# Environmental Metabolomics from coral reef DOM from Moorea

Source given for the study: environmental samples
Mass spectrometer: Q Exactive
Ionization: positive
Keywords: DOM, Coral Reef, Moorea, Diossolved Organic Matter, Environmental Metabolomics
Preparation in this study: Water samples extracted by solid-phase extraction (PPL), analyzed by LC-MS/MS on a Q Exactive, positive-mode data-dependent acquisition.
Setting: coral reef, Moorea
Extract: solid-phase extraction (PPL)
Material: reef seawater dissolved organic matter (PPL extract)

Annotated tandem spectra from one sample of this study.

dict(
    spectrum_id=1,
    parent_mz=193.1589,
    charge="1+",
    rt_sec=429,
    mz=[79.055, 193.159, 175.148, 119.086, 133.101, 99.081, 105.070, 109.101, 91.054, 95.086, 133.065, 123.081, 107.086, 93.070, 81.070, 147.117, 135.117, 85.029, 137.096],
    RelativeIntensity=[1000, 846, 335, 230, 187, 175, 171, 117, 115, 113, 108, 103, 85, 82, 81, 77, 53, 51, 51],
    ann=["C6H7+", "C13H21O+ precursor", "C13H19+", "C9H11+", "C10H13+", "C6H11O+", "C8H9+", "C8H13+", "C7H7+", "C7H11+", "", "C8H11O+", "C8H11+", "C7H9+", "C6H9+", "C11H15+", "C10H15+", "", "C9H13O+"]
)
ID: Composition C13H21O+; not identified further. Estimated probability 1.00.

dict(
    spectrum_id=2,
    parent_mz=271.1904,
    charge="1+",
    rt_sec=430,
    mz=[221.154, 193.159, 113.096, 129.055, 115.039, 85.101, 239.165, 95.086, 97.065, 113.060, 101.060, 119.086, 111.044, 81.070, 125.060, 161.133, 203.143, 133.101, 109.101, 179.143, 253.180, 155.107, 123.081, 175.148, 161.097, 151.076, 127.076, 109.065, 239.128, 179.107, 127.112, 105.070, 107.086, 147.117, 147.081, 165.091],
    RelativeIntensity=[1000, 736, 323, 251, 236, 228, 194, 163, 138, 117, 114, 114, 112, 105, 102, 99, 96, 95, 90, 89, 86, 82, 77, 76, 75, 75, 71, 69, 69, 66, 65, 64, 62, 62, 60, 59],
    ann=["C14H21O2+", "C13H21O+", "C7H13O+", "C6H9O3+", "C5H7O3+", "C6H13+", "C14H23O3+", "C7H11+", "C6H9O+", "C6H9O2+", "C5H9O2+", "C9H11+", "C6H7O2+", "C6H9+", "C7H9O2+", "C12H17+", "C14H19O+", "C10H13+", "C8H13+", "C12H19O+", "C15H25O3+", "C9H15O2+", "C8H11O+", "C13H19+", "", "", "C7H11O2+", "C7H9O+", "", "", "C8H15O+", "C8H9+", "C8H11+", "C11H15+", "C10H11O+", ""]
)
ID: C15H27O4+; most likely C15H26O4 as [M+H]+. No structure assigned. Estimated probability 0.85.

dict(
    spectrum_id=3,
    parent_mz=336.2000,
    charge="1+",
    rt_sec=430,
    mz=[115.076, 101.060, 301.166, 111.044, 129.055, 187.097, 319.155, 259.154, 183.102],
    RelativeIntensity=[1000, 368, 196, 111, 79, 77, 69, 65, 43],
    ann=["C6H11O2+", "C5H9O2+", "", "C6H7O2+", "C6H9O3+", "C9H15O4+", "", "C13H23O5+", "C10H15O3+"]
)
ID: C15H30NO7+; most likely C15H26O7 as [M+NH4]+. No structure assigned. Estimated probability 0.98.

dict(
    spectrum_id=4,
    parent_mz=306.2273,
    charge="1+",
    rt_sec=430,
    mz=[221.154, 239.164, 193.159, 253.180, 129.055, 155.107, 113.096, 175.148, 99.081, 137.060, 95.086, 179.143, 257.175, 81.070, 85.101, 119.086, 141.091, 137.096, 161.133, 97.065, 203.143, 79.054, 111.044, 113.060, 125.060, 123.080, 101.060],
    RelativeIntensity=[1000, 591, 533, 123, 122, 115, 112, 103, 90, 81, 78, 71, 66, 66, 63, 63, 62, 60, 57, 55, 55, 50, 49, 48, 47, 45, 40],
    ann=["C14H21O2+", "C14H23O3+", "C13H21O+", "C15H25O3+", "C6H9O3+", "C9H15O2+", "C7H13O+", "C13H19+", "C6H11O+", "C8H9O2+", "C7H11+", "C12H19O+", "C14H25O4+", "C6H9+", "C6H13+", "C9H11+", "C8H13O2+", "C9H13O+", "C12H17+", "C6H9O+", "C14H19O+", "C6H7+", "C6H7O2+", "C6H9O2+", "C7H9O2+", "C8H11O+", "C5H9O2+"]
)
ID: C15H32NO5+; most likely C15H28O5 as [M+NH4]+. No structure assigned. Estimated probability 0.96.

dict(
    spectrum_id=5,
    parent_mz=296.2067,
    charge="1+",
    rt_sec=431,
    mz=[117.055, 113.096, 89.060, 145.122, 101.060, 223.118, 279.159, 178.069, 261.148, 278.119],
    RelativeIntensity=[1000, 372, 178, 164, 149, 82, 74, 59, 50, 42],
    ann=["C5H9O3+", "C7H13O+", "C4H9O2+", "C8H17O2+", "C5H9O2+", "C9H19O6+", "", "", "", ""]
)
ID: C13H30NO6+; most likely C13H26O6 as [M+NH4]+. No structure assigned. Estimated probability 0.90.
Candidates for C13H26O6 [M+NH4]+, with the chance of each: methyl 2-[2-[2-(2-butoxyethoxy)ethoxy]ethoxy]acetate, CCCCOCCOCCOCCOCC(=O)OC 44%; 3-[2-[2-(2-butoxyethoxy)ethoxy]ethoxy]propanoic acid, CCCCOCCOCCOCCOCCC(=O)O 3%; not listed 53%

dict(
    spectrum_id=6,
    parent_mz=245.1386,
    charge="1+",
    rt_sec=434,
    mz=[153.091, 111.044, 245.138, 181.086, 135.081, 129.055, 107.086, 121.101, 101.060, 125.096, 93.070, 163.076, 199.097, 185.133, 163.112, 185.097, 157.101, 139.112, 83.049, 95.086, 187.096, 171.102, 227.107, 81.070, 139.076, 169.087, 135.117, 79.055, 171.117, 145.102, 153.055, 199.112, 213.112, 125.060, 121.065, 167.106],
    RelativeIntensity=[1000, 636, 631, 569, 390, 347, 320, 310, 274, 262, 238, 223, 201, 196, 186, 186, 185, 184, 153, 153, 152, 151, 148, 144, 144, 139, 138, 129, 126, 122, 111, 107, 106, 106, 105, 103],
    ann=["C9H13O2+", "C6H7O2+", "C12H21O5+ precursor", "C10H13O3+", "C9H11O+", "C6H9O3+", "C8H11+", "C9H13+", "C5H9O2+", "C8H13O+", "C7H9+", "C10H11O2+", "C10H15O4+", "", "C11H15O+", "", "", "C9H15O+", "C5H7O+", "C7H11+", "C9H15O4+", "C9H15O3+", "", "C6H9+", "C8H11O2+", "C9H13O3+", "C10H15+", "C6H7+", "", "C11H13+", "", "", "C11H17O4+", "C7H9O2+", "C8H9O+", "C10H15O2+"]
)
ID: Ion formula probably C12H21O5+. Estimated probability 0.77.

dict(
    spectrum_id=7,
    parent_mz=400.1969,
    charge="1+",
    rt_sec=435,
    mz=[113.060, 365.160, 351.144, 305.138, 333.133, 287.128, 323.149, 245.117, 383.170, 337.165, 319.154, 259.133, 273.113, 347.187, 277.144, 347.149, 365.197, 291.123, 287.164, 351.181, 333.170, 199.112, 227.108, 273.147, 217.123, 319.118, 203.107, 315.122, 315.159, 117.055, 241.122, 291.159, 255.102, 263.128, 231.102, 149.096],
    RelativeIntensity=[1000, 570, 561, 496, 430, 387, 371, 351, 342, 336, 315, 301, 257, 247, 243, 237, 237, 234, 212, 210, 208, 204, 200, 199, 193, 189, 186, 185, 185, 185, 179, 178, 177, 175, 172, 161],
    ann=["C6H9O2+", "C19H25O7+", "C18H23O7+", "C17H21O5+", "C18H21O6+", "C17H19O4+", "C17H23O6+", "", "C19H27O8+", "C18H25O6+", "C18H23O5+", "C16H19O3+", "C16H17O4+", "", "C16H21O4+", "C19H23O6+", "", "C16H19O5+", "C18H23O3+", "", "", "C14H15O+", "", "", "C14H17O2+", "C17H19O6+", "C13H15O2+", "C18H19O5+", "", "C5H9O3+", "C16H17O2+", "C17H23O4+", "C16H15O3+", "C15H19O4+", "", "C10H13O+"]
)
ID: C19H30NO8+; most likely C19H26O8 as [M+NH4]+. No structure assigned. Estimated probability 0.96.

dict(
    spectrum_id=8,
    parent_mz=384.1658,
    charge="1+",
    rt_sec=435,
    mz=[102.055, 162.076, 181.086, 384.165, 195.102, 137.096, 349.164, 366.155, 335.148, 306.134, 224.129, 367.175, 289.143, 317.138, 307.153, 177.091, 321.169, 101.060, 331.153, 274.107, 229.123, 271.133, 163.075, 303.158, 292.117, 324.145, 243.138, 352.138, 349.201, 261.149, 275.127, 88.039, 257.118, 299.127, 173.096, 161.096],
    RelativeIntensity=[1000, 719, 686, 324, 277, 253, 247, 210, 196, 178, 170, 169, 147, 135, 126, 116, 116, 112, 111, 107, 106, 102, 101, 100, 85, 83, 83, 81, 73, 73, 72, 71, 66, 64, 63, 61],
    ann=["C4H8NO2+", "C6H12NO4+", "C10H13O3+", "C18H26NO8+ precursor", "C11H15O3+", "C9H13O+", "", "C18H24NO7+", "", "C16H20NO5+", "C12H18NO3+", "", "C17H21O4+", "", "C17H23O5+", "C11H13O2+", "", "C5H9O2+", "", "C15H16NO4+", "C15H17O2+", "C17H19O3+", "C10H11O2+", "", "C15H18NO5+", "C16H22NO6+", "C16H19O2+", "C17H22NO7+", "", "C16H21O3+", "C16H19O4+", "C3H6NO2+", "C16H17O3+", "", "C12H13O+", "C11H13O+"]
)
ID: Composition C18H26NO8+; not identified further. Class: Carboxylic acids and derivatives. Estimated probability 1.00.

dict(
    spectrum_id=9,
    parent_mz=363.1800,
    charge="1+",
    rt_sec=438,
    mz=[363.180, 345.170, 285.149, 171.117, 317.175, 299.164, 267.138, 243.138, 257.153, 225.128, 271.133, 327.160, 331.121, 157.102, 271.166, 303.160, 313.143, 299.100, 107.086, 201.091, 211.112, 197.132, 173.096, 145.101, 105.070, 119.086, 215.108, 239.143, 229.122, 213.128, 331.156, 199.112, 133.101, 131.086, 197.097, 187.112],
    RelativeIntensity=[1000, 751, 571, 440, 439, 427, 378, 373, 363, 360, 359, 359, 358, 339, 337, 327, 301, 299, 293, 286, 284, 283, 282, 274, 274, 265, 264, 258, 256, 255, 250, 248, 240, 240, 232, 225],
    ann=["C20H27O6+ precursor", "C20H25O5+", "C18H21O3+", "C13H15+", "C19H25O4+", "C19H23O3+", "C18H19O2+", "C16H19O2+", "C17H21O2+", "C16H17O+", "C17H19O3+", "C20H23O4+", "", "C12H13+", "", "C18H23O4+", "C19H21O4+", "", "C8H11+", "C13H13O2+", "C15H15O+", "C15H17+", "C12H13O+", "C11H13+", "C8H9+", "C9H11+", "C14H15O2+", "C17H19O+", "C15H17O2+", "C15H17O+", "C19H23O5+", "C14H15O+", "C10H13+", "C10H11+", "C14H13O+", "C13H15O+"]
)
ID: Composition C20H27O6+; not identified further. Estimated probability 1.00.

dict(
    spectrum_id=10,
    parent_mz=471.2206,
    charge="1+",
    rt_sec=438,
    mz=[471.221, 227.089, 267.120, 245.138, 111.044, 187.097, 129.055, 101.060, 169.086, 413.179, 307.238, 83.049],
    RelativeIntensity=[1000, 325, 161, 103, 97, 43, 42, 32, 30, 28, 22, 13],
    ann=["C21H36NaO10+ precursor", "C9H16NaO5+", "C12H20NaO5+", "C12H21O5+", "C6H7O2+", "C9H15O4+", "C6H9O3+", "C5H9O2+", "C9H13O3+", "C18H30NaO9+", "", "C5H7O+"]
)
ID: C21H36NaO10+; most likely C21H36O10 as [M+Na]+. No structure assigned. Estimated probability 0.99.

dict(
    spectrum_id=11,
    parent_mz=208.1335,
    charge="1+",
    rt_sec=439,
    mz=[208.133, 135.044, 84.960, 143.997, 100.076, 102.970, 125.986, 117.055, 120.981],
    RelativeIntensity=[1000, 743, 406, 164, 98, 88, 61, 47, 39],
    ann=["C12H18NO2+ precursor", "C8H7O2+", "", "", "C5H10NO+", "", "", "", ""]
)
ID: Composition C12H18NO2+; not identified further. Estimated probability 1.00.

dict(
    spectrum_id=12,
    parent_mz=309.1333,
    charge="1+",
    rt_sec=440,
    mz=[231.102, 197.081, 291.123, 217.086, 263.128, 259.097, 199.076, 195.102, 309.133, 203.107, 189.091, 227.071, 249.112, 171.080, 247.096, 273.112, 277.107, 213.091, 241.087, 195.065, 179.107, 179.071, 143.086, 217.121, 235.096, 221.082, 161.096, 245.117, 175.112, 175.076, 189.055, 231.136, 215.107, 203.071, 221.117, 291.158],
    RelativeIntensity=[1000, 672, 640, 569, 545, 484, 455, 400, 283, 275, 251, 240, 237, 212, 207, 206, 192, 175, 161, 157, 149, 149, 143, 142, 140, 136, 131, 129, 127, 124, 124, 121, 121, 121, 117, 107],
    ann=["C14H15O3+", "C10H13O4+", "C16H19O5+", "C13H13O3+", "C15H19O4+", "C15H15O4+", "C13H11O2+", "C11H15O3+", "C16H21O6+ precursor", "C13H15O2+", "C12H13O2+", "C14H11O3+", "C14H17O4+", "C12H11O+", "C14H15O4+", "C16H17O4+", "C15H17O5+", "C14H13O2+", "C15H13O3+", "C10H11O4+", "C11H15O2+", "C10H11O3+", "C11H11+", "", "C13H15O4+", "C12H13O4+", "C11H13O+", "C15H17O3+", "C12H15O+", "C11H11O2+", "C11H9O3+", "", "C14H15O2+", "C12H11O3+", "C13H17O3+", ""]
)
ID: C16H21O6+; most likely C16H20O6 as [M+H]+. No structure assigned. Estimated probability 0.98.
Candidates for C16H20O6 [M+H]+, with the chance of each: COC1=C(OC)C(=O)C(CCC2(C)CCC(=O)O2)=C(C)C1=O 30%; COC1=C(OC)C(=O)C(CC=C(C)CCC(=O)O)=C(C)C1=O 17%; COCC12C(=O)C(OC)=CC(=O)C1CC=C(C)C2CC(=O)O 9%; C=CCC1=C(C(C)(C)CC(=O)O)C(=O)C(OC)=C(OC)C1=O 4%; not listed 40%

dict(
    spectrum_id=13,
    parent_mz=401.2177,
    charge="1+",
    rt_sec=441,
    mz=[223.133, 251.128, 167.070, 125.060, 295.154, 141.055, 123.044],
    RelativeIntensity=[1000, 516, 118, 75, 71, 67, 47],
    ann=["C13H19O3+", "C14H19O4+", "C9H11O3+", "C7H9O2+", "C16H23O5+", "C7H9O3+", "C7H7O2+"]
)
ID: Ion formula probably C20H33O8+. Estimated probability 0.85.

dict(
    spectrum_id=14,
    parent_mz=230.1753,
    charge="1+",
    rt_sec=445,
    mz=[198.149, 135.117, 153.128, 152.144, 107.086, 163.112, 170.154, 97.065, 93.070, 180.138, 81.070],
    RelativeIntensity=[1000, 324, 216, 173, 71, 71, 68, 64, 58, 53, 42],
    ann=["C11H20NO2+", "C10H15+", "C10H17O+", "C10H18N+", "C8H11+", "C11H15O+", "C10H20NO+", "C6H9O+", "C7H9+", "C11H18NO+", "C6H9+"]
)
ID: C12H24NO3+; most likely C12H23NO3 as [M+H]+. No structure assigned. Class: Fatty Acyls. Estimated probability 1.00.

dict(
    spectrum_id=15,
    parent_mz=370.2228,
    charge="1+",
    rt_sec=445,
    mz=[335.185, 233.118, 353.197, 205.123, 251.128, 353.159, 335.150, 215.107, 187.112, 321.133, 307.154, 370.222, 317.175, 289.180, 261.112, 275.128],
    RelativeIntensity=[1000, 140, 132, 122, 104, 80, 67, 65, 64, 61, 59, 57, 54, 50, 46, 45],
    ann=["C19H27O5+", "", "C19H29O6+", "C13H17O2+", "C14H19O4+", "", "", "", "C13H15O+", "", "C17H23O5+", "C19H32NO6+ precursor", "C19H25O4+", "C18H25O3+", "", "C16H19O4+"]
)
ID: C19H32NO6+; most likely C19H28O6 as [M+NH4]+. No structure assigned. Estimated probability 0.98.

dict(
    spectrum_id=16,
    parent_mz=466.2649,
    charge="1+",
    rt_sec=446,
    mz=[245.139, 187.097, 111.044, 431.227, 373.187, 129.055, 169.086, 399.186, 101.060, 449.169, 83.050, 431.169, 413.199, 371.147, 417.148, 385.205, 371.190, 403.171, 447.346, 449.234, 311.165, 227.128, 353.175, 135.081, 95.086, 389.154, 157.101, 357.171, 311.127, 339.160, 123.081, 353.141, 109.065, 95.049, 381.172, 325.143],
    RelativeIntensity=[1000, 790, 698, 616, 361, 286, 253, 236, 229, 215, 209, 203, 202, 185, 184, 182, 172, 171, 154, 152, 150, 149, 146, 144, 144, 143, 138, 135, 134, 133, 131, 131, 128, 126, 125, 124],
    ann=["C12H21O5+", "C9H15O4+", "C6H7O2+", "C21H35O9+", "C18H29O8+", "C6H9O3+", "C9H13O3+", "", "C5H9O2+", "", "C5H7O+", "", "", "", "", "", "C15H31O10+", "", "", "", "", "C12H19O4+", "", "C9H11O+", "C7H11+", "", "C12H13+", "", "", "", "C8H11O+", "", "C7H9O+", "C6H7O+", "", ""]
)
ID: C21H40NO10+; most likely C21H36O10 as [M+NH4]+. No structure assigned. Estimated probability 0.96.

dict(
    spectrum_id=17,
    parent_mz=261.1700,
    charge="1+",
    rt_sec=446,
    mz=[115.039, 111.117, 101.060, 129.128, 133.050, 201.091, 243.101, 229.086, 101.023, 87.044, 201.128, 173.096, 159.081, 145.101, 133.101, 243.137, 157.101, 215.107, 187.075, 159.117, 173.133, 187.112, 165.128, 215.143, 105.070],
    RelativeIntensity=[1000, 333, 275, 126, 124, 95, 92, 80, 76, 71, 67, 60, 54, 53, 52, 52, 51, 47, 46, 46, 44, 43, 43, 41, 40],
    ann=["C5H7O3+", "C8H15+", "C5H9O2+", "C8H17O+", "C5H9O4+", "", "", "", "C4H5O3+", "C4H7O2+", "", "C12H13O+", "C11H11O+", "C11H13+", "C10H13+", "", "C12H13+", "", "", "C12H15+", "", "", "C11H17O+", "", "C8H9+"]
)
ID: C13H25O5+; most likely C13H24O5 as [M+H]+. No structure assigned. Estimated probability 0.93.
Candidates for C13H24O5 [M+H]+, with the chance of each: COC(=O)CCC(=O)OCCCCCCCCO (in silico) 16%; not listed 84%

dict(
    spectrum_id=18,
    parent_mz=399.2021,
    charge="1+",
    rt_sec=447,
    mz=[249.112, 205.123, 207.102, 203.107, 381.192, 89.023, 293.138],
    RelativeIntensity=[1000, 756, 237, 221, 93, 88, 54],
    ann=["C14H17O4+", "C13H17O2+", "C12H15O3+", "C13H15O2+", "C20H29O7+", "C3H5O3+", "C16H21O5+"]
)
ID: Ion formula probably C20H31O8+. Another ion of the same compound would help confirm this. Estimated probability 0.79.
